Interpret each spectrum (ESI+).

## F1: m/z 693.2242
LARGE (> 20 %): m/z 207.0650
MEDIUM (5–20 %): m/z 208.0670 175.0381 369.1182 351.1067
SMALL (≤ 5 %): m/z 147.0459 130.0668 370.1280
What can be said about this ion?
The ion is C29H41O19+. Retention 3.5 min.
Fragment ions: m/z 175.0381 C10H7O3+; m/z 207.0650 C11H11O4+; m/z 351.1067 C17H19O8+; m/z 369.1182 C17H21O9+

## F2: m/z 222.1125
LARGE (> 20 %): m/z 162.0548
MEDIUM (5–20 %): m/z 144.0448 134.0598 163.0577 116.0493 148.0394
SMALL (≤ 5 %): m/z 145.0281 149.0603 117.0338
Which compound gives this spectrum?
The ion is C12H16NO3+. Retention 3.5 min.
Fragment ions: m/z 116.0493 C8H6N+; m/z 134.0598 C8H8NO+; m/z 144.0448 C9H6NO+; m/z 148.0394 C8H6NO2+; m/z 162.0548 C9H8NO2+

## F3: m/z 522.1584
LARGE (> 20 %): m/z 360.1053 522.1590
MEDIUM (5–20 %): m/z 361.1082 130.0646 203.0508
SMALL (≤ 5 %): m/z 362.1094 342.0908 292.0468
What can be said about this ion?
Likely formula C22H29NO12 ([M+Na]+, ion C22H29NNaO12+). Likely class: Indoles and derivatives. Retention 3.4 min.
Chance of each structure for C22H29NO12 [M+Na]+: O=C(Cc1c[nH]c2ccccc12)OC1C(O)C(O)C(O)C(OC2OC(CO)C(O)C(O)C2O)C1O: 8%; O=C(Cc1c[nH]c2ccccc12)OC1C(OC2(CO)OC(CO)C(O)C2O)OC(CO)C(O)C1O (in silico): 5%; O=C(Cc1c[nH]c2ccccc12)OCC1OC(OC2(CO)OC(CO)C(O)C2O)C(O)C(O)C1O: 5%; something else: 82%
Fragment ions: m/z 130.0646 C9H8N+; m/z 360.1053 C16H19NNaO7+; m/z 522.1590 C22H29NNaO12+ (precursor)

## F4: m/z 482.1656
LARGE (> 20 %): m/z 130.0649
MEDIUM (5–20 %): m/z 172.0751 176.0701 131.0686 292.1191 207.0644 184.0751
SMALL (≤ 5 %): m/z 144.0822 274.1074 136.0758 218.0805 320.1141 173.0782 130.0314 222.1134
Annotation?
The ion is C22H28NO11+. Likely class: Nucleoside and nucleotide analogues. Retention 3.5 min.
Fragment ions: m/z 130.0649 C9H8N+; m/z 172.0751 C11H10NO+; m/z 176.0701 C10H10NO2+; m/z 184.0751 C12H10NO+; m/z 207.0644 C11H11O4+; m/z 274.1074 C15H16NO4+; m/z 292.1191 C15H18NO5+

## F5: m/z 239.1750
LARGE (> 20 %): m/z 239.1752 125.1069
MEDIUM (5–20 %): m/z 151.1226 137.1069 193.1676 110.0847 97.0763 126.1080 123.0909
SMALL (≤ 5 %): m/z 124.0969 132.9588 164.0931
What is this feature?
Likely formula C13H22N2O2 ([M+H]+, ion C13H23N2O2+). Retention 3.5 min.
Fragment ions: m/z 97.0763 C5H9N2+; m/z 123.0909 C7H11N2+; m/z 125.1069 C7H13N2+; m/z 137.1069 C8H13N2+; m/z 151.1226 C9H15N2+; m/z 239.1752 C13H23N2O2+ (precursor)

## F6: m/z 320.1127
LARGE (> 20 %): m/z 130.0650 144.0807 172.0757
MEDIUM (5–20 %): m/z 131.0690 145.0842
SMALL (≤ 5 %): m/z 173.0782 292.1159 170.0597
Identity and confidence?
The ion is C16H18NO6+. Retention 3.4 min.
Fragment ions: m/z 130.0650 C9H8N+; m/z 144.0807 C10H10N+; m/z 172.0757 C11H10NO+

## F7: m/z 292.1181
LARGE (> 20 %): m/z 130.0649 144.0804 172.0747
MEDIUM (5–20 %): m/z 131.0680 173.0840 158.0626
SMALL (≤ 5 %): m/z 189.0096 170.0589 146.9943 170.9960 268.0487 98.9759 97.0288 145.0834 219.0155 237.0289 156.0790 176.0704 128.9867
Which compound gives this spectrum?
The ion is C15H18NO5+. Retention 3.4 min.
Fragment ions: m/z 130.0649 C9H8N+; m/z 144.0804 C10H10N+; m/z 172.0747 C11H10NO+

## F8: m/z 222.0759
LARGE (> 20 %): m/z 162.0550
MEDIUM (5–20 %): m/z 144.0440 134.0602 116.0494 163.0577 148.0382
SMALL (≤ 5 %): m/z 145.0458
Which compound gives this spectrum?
Likely formula C11H11NO4 ([M+H]+, ion C11H12NO4+). Likely class: Indoles and derivatives. Retention 3.5 min.
Chance of each structure for C11H11NO4 [M+H]+: Methyl 5-hydroxyoxindole-3-acetate, COC(=O)CC1C(=O)Nc2ccc(O)cc21: 11%; 3,5-dihydroxy-3-(2-oxopropyl)-1H-indol-2-one, CC(=O)CC1(O)C(=O)Nc2ccc(O)cc21: 5%; something else: 84%
Fragment ions: m/z 116.0494 C8H6N+; m/z 134.0602 C8H8NO+; m/z 144.0440 C9H6NO+; m/z 162.0550 C9H8NO2+

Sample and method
Source given for the study: food metagenome
MS platform: maXis
Sample: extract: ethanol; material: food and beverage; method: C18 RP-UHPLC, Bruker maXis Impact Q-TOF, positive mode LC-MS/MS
Title: Global Foodomics dataset 3500
Tags: food
